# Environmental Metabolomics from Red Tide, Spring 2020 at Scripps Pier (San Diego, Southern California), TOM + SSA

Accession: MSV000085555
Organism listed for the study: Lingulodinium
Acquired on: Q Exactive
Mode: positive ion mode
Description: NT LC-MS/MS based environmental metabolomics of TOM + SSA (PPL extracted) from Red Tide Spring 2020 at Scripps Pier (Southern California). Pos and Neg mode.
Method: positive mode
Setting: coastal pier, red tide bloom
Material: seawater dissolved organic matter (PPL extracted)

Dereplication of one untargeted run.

{"title": 1, "selected_ion_mz": 481.2446, "precursor_charge": "1+", "rt_s": 314, "ms2": {"120.0810": 1000,"141.1022": [761, "C7H13N2O+"],"166.0863": [130, "C9H12NO2+"],"169.0971": [973, "C8H13N2O2+"],"191.1178": [171, "C11H15N2O+"],"219.1128": [89, "C12H15N2O2+"],"313.1544": [399, "C18H21N2O3+"],"316.1653": [222, "C17H22N3O3+"],"481.2452": [141, "C26H33N4O5+ precursor"]}}
Result: Ion C26H33N4O5+, likely [M+H]+ of C26H32N4O5; structure open.
Candidates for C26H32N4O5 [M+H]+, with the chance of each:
CC(NC(=O)C1CCCN1)C(=O)NC(Cc1ccccc1)C(=O)NC(Cc1ccccc1)C(=O)O (in silico) 22%
something else 78%

{"title": 2, "selected_ion_mz": 540.3757, "precursor_charge": "1+", "rt_s": 315, "ms2": {"86.0969": [260, "C5H12N+"],"98.0604": [41, "C5H8NO+"],"169.1335": [769, "C9H17N2O+"],"185.1648": [120, "C10H21N2O+"],"197.1284": [1000, "C10H17N2O2+"],"213.1596": [81, "C11H21N2O2+"],"245.1859": [119, "C12H25N2O3+"],"278.1859": 32,"296.1967": [329, "C15H26N3O3+"],"310.2123": [208, "C16H28N3O3+"],"381.2859": [117, "C20H37N4O3+"],"409.2807": [158, "C21H37N4O4+"],"441.3071": [99, "C22H41N4O5+ (loss of C5H9NO)"],"540.3755": [235, "C27H50N5O6+ precursor"]}}
Result: Ion C27H50N5O6+, likely [M+H]+ of C27H49N5O6; structure open.

{"title": 3, "selected_ion_mz": 578.3185, "precursor_charge": "1+", "rt_s": 316, "ms2": {"84.0450": [99, "C4H6NO+"],"84.0814": [67, "C5H10N+"],"86.0970": [727, "C5H12N+"],"102.0554": [150, "C4H8NO2+"],"110.0717": [55, "C5H8N3+"],"116.0709": [75, "C5H10NO2+"],"120.0810": 482,"129.1024": 62,"130.0499": [45, "C5H8NO3+"],"136.0757": [57, "C8H10NO+"],"143.1180": [1000, "C7H15N2O+"],"166.0863": [317, "C9H12NO2+"],"169.0973": [40, "C8H13N2O2+"],"171.1128": [800, "C8H15N2O2+"],"173.1284": [45, "C8H17N2O2+"],"197.1285": [119, "C10H17N2O2+"],"201.1234": [58, "C9H17N2O3+"],"215.1391": [236, "C10H19N2O3+"],"225.1233": [48, "C11H17N2O3+"],"229.1184": [55, "C10H17N2O4+"],"233.1649": [46, "C14H21N2O+"],"235.1075": [56, "C12H15N2O3+"],"243.1337": [112, "C11H19N2O4+"],"263.1026": [49, "C13H15N2O4+"],"279.1703": [110, "C15H23N2O3+"],"300.1554": [485, "C13H22N3O5+"],"385.2443": 38,"413.2397": [75, "C19H33N4O6+"]}}
Result: Ion C28H44N5O8+, likely [M+H]+ of C28H43N5O8; structure open.

{"title": 4, "selected_ion_mz": 558.3499, "precursor_charge": "1+", "rt_s": 317, "ms2": {"84.0450": [91, "C4H6NO+"],"84.0814": [51, "C5H10N+"],"86.0970": [1000, "C5H12N+"],"101.0714": [43, "C4H9N2O+"],"102.0554": [139, "C4H8NO2+"],"110.0717": 32,"116.0708": [44, "C5H10NO2+"],"120.0810": 110,"129.0659": 38,"129.1024": 55,"132.1020": [175, "C6H14NO2+"],"136.0758": [47, "C8H10NO+"],"157.1335": [871, "C8H17N2O+"],"185.1285": [738, "C9H17N2O2+"],"197.1285": [141, "C10H17N2O2+"],"201.1233": [46, "C9H17N2O3+"],"215.1062": 30,"215.1390": [211, "C10H19N2O3+"],"243.1338": [133, "C11H19N2O4+"],"245.1858": [94, "C12H25N2O3+"],"314.1706": [460, "C14H24N3O5+"],"328.1871": 31,"356.2173": 35,"399.2602": [46, "C19H35N4O5+"],"427.2549": [75, "C20H35N4O6+"]}}
Result: Ion C26H48N5O8+, likely [M+H]+ of C26H47N5O8; structure open.

{"title": 5, "selected_ion_mz": 650.3395, "precursor_charge": "1+", "rt_s": 318, "ms2": {"84.0449": [98, "C4H6NO+"],"84.0814": [56, "C5H10N+"],"86.0970": [1000, "C5H12N+"],"87.0446": [49, "C4H7O2+"],"102.0554": [85, "C4H8NO2+"],"110.0716": [41, "C5H8N3+"],"120.0810": 896,"129.0659": 39,"129.1024": 59,"130.0500": 39,"136.0758": [56, "C8H10NO+"],"141.0660": 34,"148.0605": [122, "C5H10NO4+"],"173.1286": 31,"197.1286": [190, "C10H17N2O2+"],"199.1801": 31,"201.1236": 37,"215.1390": [764, "C10H19N2O3+"],"225.1234": [157, "C11H17N2O3+"],"233.1648": [245, "C14H21N2O+"],"243.1339": [621, "C11H19N2O4+"],"261.1600": [140, "C15H21N2O2+"],"277.1182": [49, "C14H17N2O4+"],"295.1287": [389, "C14H19N2O5+"],"310.2122": 33,"338.2076": [108, "C17H28N3O4+"],"356.2181": [169, "C17H30N3O5+"],"408.2132": [50, "C20H30N3O6+"]}}
Result: Ion C31H48N5O10+, likely [M+H]+ of C31H47N5O10; structure open.

{"title": 6, "selected_ion_mz": 629.3870, "precursor_charge": "1+", "rt_s": 318, "ms2": {"84.0450": 32,"84.0814": 35,"86.0970": [1000, "C5H12N+"],"120.0810": 55,"129.1024": 50,"132.1020": [72, "C6H14NO2+"],"136.0758": [47, "C8H10NO+"],"143.1179": [70, "C7H15N2O+"],"183.1129": [41, "C9H15N2O2+"],"185.1649": [485, "C10H21N2O+"],"189.1234": [101, "C8H17N2O3+"],"199.1805": [44, "C11H23N2O+"],"201.1234": [68, "C9H17N2O3+"],"213.1598": [451, "C11H21N2O2+"],"227.1755": [48, "C12H23N2O2+"],"229.1183": [121, "C10H17N2O4+"],"240.1342": [43, "C11H18N3O3+"],"286.1397": [125, "C12H20N3O5+"],"304.1503": [56, "C12H22N3O6+"],"326.2439": [53, "C17H32N3O3+"],"353.2178": 36,"385.2075": [43, "C17H29N4O6+"],"399.2237": [74, "C18H31N4O6+"],"417.2345": [85, "C18H33N4O7+"],"441.2713": [45, "C21H37N4O6+"],"629.3928": [39, "C29H53N6O9+ precursor"]}}
Result: Ion C29H53N6O9+, likely [M+H]+ of C29H52N6O9; structure open. Class: Carboxylic acids and derivatives.

{"title": 7, "selected_ion_mz": 487.3129, "precursor_charge": "1+", "rt_s": 318, "ms2": {"84.0450": [51, "C4H6NO+"],"86.0970": [1000, "C5H12N+"],"102.0553": [52, "C4H8NO2+"],"120.0810": 33,"132.1020": [65, "C6H14NO2+"],"143.1179": [76, "C7H15N2O+"],"171.1128": [48, "C8H15N2O2+"],"197.1285": [110, "C10H17N2O2+"],"199.1805": 30,"215.1390": [394, "C10H19N2O3+"],"225.1233": [54, "C11H17N2O3+"],"242.1498": [41, "C11H20N3O3+"],"243.1335": [315, "C11H19N2O4+"],"245.1860": [260, "C12H25N2O3+"],"356.2161": 44}}
Result: Ion C23H43N4O7+, likely [M+H]+ of C23H42N4O7; structure open.

{"title": 8, "selected_ion_mz": 486.3285, "precursor_charge": "1+", "rt_s": 320, "ms2": {"86.0969": [968, "C5H12N+"],"120.0809": 42,"132.1020": [60, "C6H14NO2+"],"143.1179": [659, "C7H15N2O+"],"157.1335": [406, "C8H17N2O+"],"169.1334": [50, "C9H17N2O+"],"171.1127": [747, "C8H15N2O2+"],"185.1285": [151, "C9H17N2O2+"],"197.1284": [170, "C10H17N2O2+"],"242.1497": [1000, "C11H20N3O3+"],"245.1859": [192, "C12H25N2O3+"],"310.2120": 35,"327.2388": [216, "C16H31N4O3+"],"355.2339": [155, "C17H31N4O4+"]}}
Result: Ion C23H44N5O6+, likely [M+H]+ of C23H43N5O6; structure open.

{"title": 9, "selected_ion_mz": 359.2333, "precursor_charge": "1+", "rt_s": 322, "ms2": {"84.0815": [69, "C5H10N+"],"85.0402": [88, "C3H5N2O+"],"86.0970": [279, "C5H12N+"],"91.0547": [73, "C7H7+"],"93.0705": [105, "C7H9+"],"95.0860": [68, "C7H11+"],"105.0703": [104, "C8H9+"],"107.0859": [199, "C8H11+"],"113.0601": [63, "C6H9O2+"],"119.0859": [62, "C9H11+"],"120.0811": 121,"121.1016": [85, "C9H13+"],"122.0966": [185, "C8H12N+"],"131.0855": [64, "C10H11+"],"133.1012": [234, "C10H13+"],"135.0806": [188, "C9H11O+"],"137.0963": [77, "C9H13O+"],"146.0963": [89, "C10H12N+"],"149.0962": [306, "C10H13O+"],"160.1122": [89, "C11H14N+"],"161.0961": [242, "C11H13O+"],"164.1070": [203, "C10H14NO+"],"176.1069": [153, "C11H14NO+"],"178.1225": [93, "C11H16NO+"],"188.1071": [66, "C12H14NO+"],"196.1332": [110, "C11H18NO2+"],"205.1336": [717, "C12H17N2O+"],"359.2338": [1000, "C21H31N2O3+ precursor"]}}
Result: Ion C21H31N2O3+, likely [M+H]+ of C21H30N2O3; structure open.

{"title": 10, "selected_ion_mz": 400.2122, "precursor_charge": "1+", "rt_s": 324, "ms2": {"86.0970": [159, "C5H12N+"],"91.0547": [292, "C7H7+"],"105.0703": [72, "C8H9+"],"107.0860": [122, "C8H11+"],"109.0652": [88, "C7H9O+"],"120.0811": 157,"125.0599": [148, "C7H9O2+"],"131.0857": [172, "C10H11+"],"133.0650": [99, "C9H9O+"],"135.0806": [103, "C9H11O+"],"141.0700": [86, "C11H9+"],"149.0962": [181, "C10H13O+"],"155.0855": [188, "C12H11+"],"159.0805": [73, "C11H11O+"],"163.1118": [229, "C11H15O+"],"167.0852": [75, "C13H11+"],"172.1121": [77, "C12H14N+"],"176.1070": [84, "C11H14NO+"],"177.0912": [81, "C11H13O2+"],"181.1223": [1000, "C11H17O2+"],"197.0962": [97, "C14H13O+"],"206.1178": [88, "C12H16NO2+"],"214.1226": [73, "C14H16NO+"],"289.1591": [120, "C21H21O+"],"324.1959": [107, "C21H26NO2+ (loss of C2H4O3)"],"329.1744": [75, "C20H25O4+ (loss of C3H5NO)"],"382.2014": [621, "C23H28NO4+ (loss of H2O)"],"400.2091": [190, "C23H30NO5+ precursor"]}}
Result: The ion is C23H30NO5+.

{"title": 11, "selected_ion_mz": 837.4143, "precursor_charge": "1+", "rt_s": 324, "ms2": {"84.0449": [107, "C4H6NO+"],"84.0814": [102, "C5H10N+"],"86.0970": [482, "C5H12N+"],"120.0810": 1000,"129.1023": 91,"133.0607": [80, "C4H9N2O3+"],"141.1023": [452, "C7H13N2O+"],"169.0972": [996, "C8H13N2O2+"],"183.1493": [419, "C10H19N2O+"],"191.1181": [106, "C11H15N2O+"],"211.1441": [504, "C11H19N2O2+"],"227.0663": [145, "C9H11N2O5+"],"244.0927": [150, "C9H14N3O5+"],"249.1231": [139, "C13H17N2O3+"],"264.1707": [84, "C14H22N3O2+"],"267.1487": [255, "C17H19N2O+"],"277.1180": [136, "C14H17N2O4+"],"282.1812": [262, "C14H24N3O3+"],"285.1965": [75, "C18H25N2O+"],"295.1438": [113, "C18H19N2O2+"],"316.1655": [450, "C17H22N3O3+"],"401.2549": 192,"429.2501": 94,"435.2388": 92,"463.2343": 81,"548.3242": 75,"705.3625": [76, "C37H49N6O8+"],"837.4084": [261, "C41H57N8O11+ precursor"]}}
Result: Ion C41H57N8O11+, likely [M+H]+ of C41H56N8O11; structure open.

{"title": 12, "selected_ion_mz": 521.2972, "precursor_charge": "1+", "rt_s": 325, "ms2": {"84.0450": [52, "C4H6NO+"],"86.0970": [485, "C5H12N+"],"102.0554": [44, "C4H8NO2+"],"120.0810": 1000,"129.0659": [72, "C5H9N2O2+"],"132.1020": [45, "C6H14NO2+"],"166.0863": 38,"170.1175": 38,"197.1285": [130, "C10H17N2O2+"],"215.1390": [453, "C10H19N2O3+"],"225.1232": [55, "C11H17N2O3+"],"233.1647": 39,"243.1338": [189, "C11H19N2O4+"],"279.1702": [370, "C15H23N2O3+"]}}
Result: The ion is C26H41N4O7+.

{"title": 13, "selected_ion_mz": 597.3972, "precursor_charge": "1+", "rt_s": 327, "ms2": {"84.0813": 33,"86.0969": [318, "C5H12N+"],"115.0868": 33,"120.0810": 127,"129.1023": 115,"157.0971": 32,"169.1335": [1000, "C9H17N2O+"],"185.1647": [51, "C10H21N2O+"],"197.1284": [855, "C10H17N2O2+"],"245.1859": [219, "C12H25N2O3+"],"254.1498": [152, "C12H20N3O3+"],"310.2123": [218, "C16H28N3O3+"],"325.2232": 55,"353.2180": [117, "C17H29N4O4+"],"367.2337": [84, "C18H31N4O4+"],"438.3074": [56, "C22H40N5O4+"],"441.3071": [393, "C22H41N4O5+"],"466.3023": [115, "C23H40N5O5+"]}}
Result: Ion C29H53N6O7+, likely [M+H]+ of C29H52N6O7; structure open.

{"title": 14, "selected_ion_mz": 619.3794, "precursor_charge": "1+", "rt_s": 327, "ms2": {"84.0450": [51, "C4H6NO+"],"84.0813": [59, "C5H10N+"],"86.0970": [296, "C5H12N+"],"101.0715": [26, "C4H9N2O+"],"102.0554": [25, "C4H8NO2+"],"104.0533": 24,"110.0716": [36, "C5H8N3+"],"116.0710": [20, "C5H10NO2+"],"120.0811": 157,"129.1025": 61,"132.1020": [18, "C6H14NO2+"],"136.0757": [40, "C8H10NO+"],"143.1181": [31, "C7H15N2O+"],"166.0861": [20, "C9H12NO2+"],"171.1129": [23, "C8H15N2O2+"],"199.1804": [27, "C11H23N2O+"],"201.1231": [22, "C9H17N2O3+"],"227.1754": [18, "C12H23N2O2+"],"229.1548": [20, "C11H21N2O3+"],"245.1115": 18,"294.1424": [127, "C12H21N3NaO4+"],"347.2056": 113,"350.2037": [18, "C13H28N5O6+"],"375.2017": [20, "C17H28N4NaO4+"],"393.2109": 298,"460.2896": [106, "C22H39N5NaO4+"],"506.2955": [311, "C23H41N5NaO6+"],"619.3794": [1000, "C29H52N6NaO7+ precursor"]}}
Result: Ion C29H52N6NaO7+, likely [M+Na]+ of C29H52N6O7; structure open. This ion alone may not settle the call.

{"title": 15, "selected_ion_mz": 544.3344, "precursor_charge": "1+", "rt_s": 328, "ms2": {"84.0450": [77, "C4H6NO+"],"84.0814": [66, "C5H10N+"],"86.0970": [1000, "C5H12N+"],"102.0554": [160, "C4H8NO2+"],"120.0810": 74,"129.1024": 53,"132.1021": [138, "C6H14NO2+"],"136.0757": [49, "C8H10NO+"],"143.1180": [622, "C7H15N2O+"],"157.1337": [127, "C8H17N2O+"],"169.1337": 32,"171.1129": [440, "C8H15N2O2+"],"173.1285": [46, "C8H17N2O2+"],"185.1287": [93, "C9H17N2O2+"],"185.1648": [89, "C10H21N2O+"],"197.1286": [74, "C10H17N2O2+"],"201.1235": [322, "C9H17N2O3+"],"213.1600": [99, "C11H21N2O2+"],"215.1397": [96, "C10H19N2O3+"],"219.1337": 31,"229.1184": [179, "C10H17N2O4+"],"243.1336": [63, "C11H19N2O4+"],"245.1861": [104, "C12H25N2O3+"],"300.1554": [356, "C13H22N3O5+"],"342.2022": [62, "C16H28N3O5+"],"385.2431": 45,"413.2385": [78, "C19H33N4O6+"]}}
Result: Ion C25H46N5O8+, likely [M+H]+ of C25H45N5O8; structure open.

{"title": 16, "selected_ion_mz": 475.2907, "precursor_charge": "1+", "rt_s": 329, "ms2": {"84.0450": [109, "C4H6NO+"],"84.0814": [135, "C5H10N+"],"86.0970": [756, "C5H12N+"],"91.0546": [46, "C7H7+"],"93.0703": [44, "C7H9+"],"98.0604": [76, "C5H8NO+"],"102.0554": [49, "C4H8NO2+"],"104.0532": 64,"110.0715": [87, "C5H8N3+"],"116.0709": [51, "C5H10NO2+"],"120.0811": 1000,"126.0556": [43, "C6H8NO2+"],"129.1024": 101,"130.0500": [57, "C5H8NO3+"],"132.1020": [97, "C6H14NO2+"],"136.0757": [57, "C8H10NO+"],"148.0601": [54, "C5H10NO4+"],"166.0861": [67, "C9H12NO2+"],"169.1336": [348, "C9H17N2O+"],"197.1287": [348, "C10H17N2O2+"],"217.1337": [844, "C13H17N2O+"],"219.1502": [50, "C13H19N2O+"],"245.1295": [576, "C14H17N2O2+"],"263.1404": 60,"279.1702": [324, "C15H23N2O3+"],"344.1981": [142, "C19H26N3O3+"],"376.2232": [404, "C20H30N3O4+ (loss of C5H9NO)"],"475.2951": [405, "C25H39N4O5+ precursor"]}}
Result: Ion C25H39N4O5+, likely [M+H]+ of C25H38N4O5; structure open.

{"title": 17, "selected_ion_mz": 526.3601, "precursor_charge": "1+", "rt_s": 330, "ms2": {"86.0970": [313, "C5H12N+"],"120.0809": 36,"157.1335": [201, "C8H17N2O+"],"183.1492": [1000, "C10H19N2O+"],"185.1284": [160, "C9H17N2O2+"],"211.1441": [569, "C11H19N2O2+"],"245.1859": [51, "C12H25N2O3+"],"282.1811": [621, "C14H24N3O3+"],"316.2227": 31,"367.2703": [120, "C19H35N4O3+"],"395.2652": [172, "C20H35N4O4+"],"526.3600": [190, "C26H48N5O6+ precursor"]}}
Result: Ion C26H48N5O6+, likely [M+H]+ of C26H47N5O6; structure open.

{"title": 18, "selected_ion_mz": 507.2820, "precursor_charge": "1+", "rt_s": 332, "ms2": {"86.0970": [1000, "C5H12N+"],"120.0810": 449,"129.1024": 39,"143.1180": [51, "C7H15N2O+"],"166.0863": [67, "C9H12NO2+"],"183.1130": [65, "C9H15N2O2+"],"201.1235": [238, "C9H17N2O3+"],"229.1184": [222, "C10H17N2O4+"],"235.1078": [49, "C12H15N2O3+"],"263.1027": 31,"279.1703": [221, "C15H23N2O3+"]}}
Result: Ion C25H39N4O7+, likely [M+H]+ of C25H38N4O7; structure open. Class: Polypeptides.

{"title": 19, "selected_ion_mz": 556.3704, "precursor_charge": "1+", "rt_s": 332, "ms2": {"84.0814": 35,"86.0970": [324, "C5H12N+"],"101.0714": 31,"120.0811": 81,"129.1024": 43,"157.1336": [41, "C8H17N2O+"],"183.1494": [88, "C10H19N2O+"],"185.1286": 37,"187.1442": [433, "C9H19N2O2+"],"211.1441": [81, "C11H19N2O2+"],"215.1391": [292, "C10H19N2O3+"],"229.1548": [1000, "C11H21N2O3+"],"312.1915": 35,"328.2236": [55, "C16H30N3O4+"],"342.2389": [95, "C17H32N3O4+"]}}
Result: Ion C27H50N5O7+, likely [M+H]+ of C27H49N5O7; structure open. Class: Polypeptides.

{"title": 20, "selected_ion_mz": 455.3227, "precursor_charge": "1+", "rt_s": 333, "ms2": {"86.0970": [450, "C5H12N+"],"120.0811": 44,"183.1493": [1000, "C10H19N2O+"],"199.1805": [101, "C11H23N2O+"],"211.1442": [834, "C11H19N2O2+"],"227.1753": [64, "C12H23N2O2+"],"245.1860": [213, "C12H25N2O3+"],"324.2283": [219, "C17H30N3O3+"],"455.3231": [170, "C23H43N4O5+ precursor"]}}
Result: Ion C23H43N4O5+, likely [M+H]+ of C23H42N4O5; structure open.
Candidates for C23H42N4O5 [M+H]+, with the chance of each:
CC(C)CC(N)C(=O)N1CCCC1C(=O)NC(CC(C)C)C(=O)NC(CC(C)C)C(=O)O 9%
CCC(C)C(N)C(=O)N1CCCC1C(=O)NC(C(=O)NC(C(=O)O)C(C)CC)C(C)CC (in silico) 4%
something else 87%

{"title": 21, "selected_ion_mz": 572.3657, "precursor_charge": "1+", "rt_s": 336, "ms2": {"84.0813": 30,"86.0970": [1000, "C5H12N+"],"120.0810": 72,"129.1024": 31,"132.1020": 38,"169.1335": [81, "C9H17N2O+"],"183.1134": 35,"183.1492": [161, "C10H19N2O+"],"185.1649": [428, "C10H21N2O+"],"197.1285": [57, "C10H17N2O2+"],"199.1805": 37,"201.1234": [392, "C9H17N2O3+"],"211.1440": [128, "C11H19N2O2+"],"213.1597": [210, "C11H21N2O2+"],"215.1028": [44, "C9H15N2O4+"],"229.1183": [216, "C10H17N2O4+"],"245.1860": [52, "C12H25N2O3+"],"328.1864": [480, "C15H26N3O5+"],"342.2033": [46, "C16H28N3O5+"],"376.2230": 75,"413.2757": [86, "C20H37N4O5+"],"441.2705": [62, "C21H37N4O6+"]}}
Result: Ion C27H50N5O8+, likely [M+H]+ of C27H49N5O8; structure open.

{"title": 22, "selected_ion_mz": 532.3132, "precursor_charge": "1+", "rt_s": 337, "ms2": {"84.0814": 31,"86.0970": [311, "C5H12N+"],"120.0810": 554,"129.1023": 107,"157.0974": 38,"187.1441": [199, "C9H19N2O2+"],"188.0706": [57, "C11H10NO2+"],"205.0973": [56, "C11H13N2O2+"],"215.1391": [160, "C10H19N2O3+"],"217.1337": [89, "C13H17N2O+"],"229.1546": [1000, "C11H21N2O3+"],"245.1296": [59, "C14H17N2O2+"],"274.1186": [60, "C14H16N3O3+"],"302.1138": [72, "C15H16N3O4+"],"318.1809": [65, "C17H24N3O3+"],"362.2069": 31,"376.2229": [111, "C20H30N3O4+"]}}
Result: The ion is C27H42N5O6+. This ion alone may not settle the call.
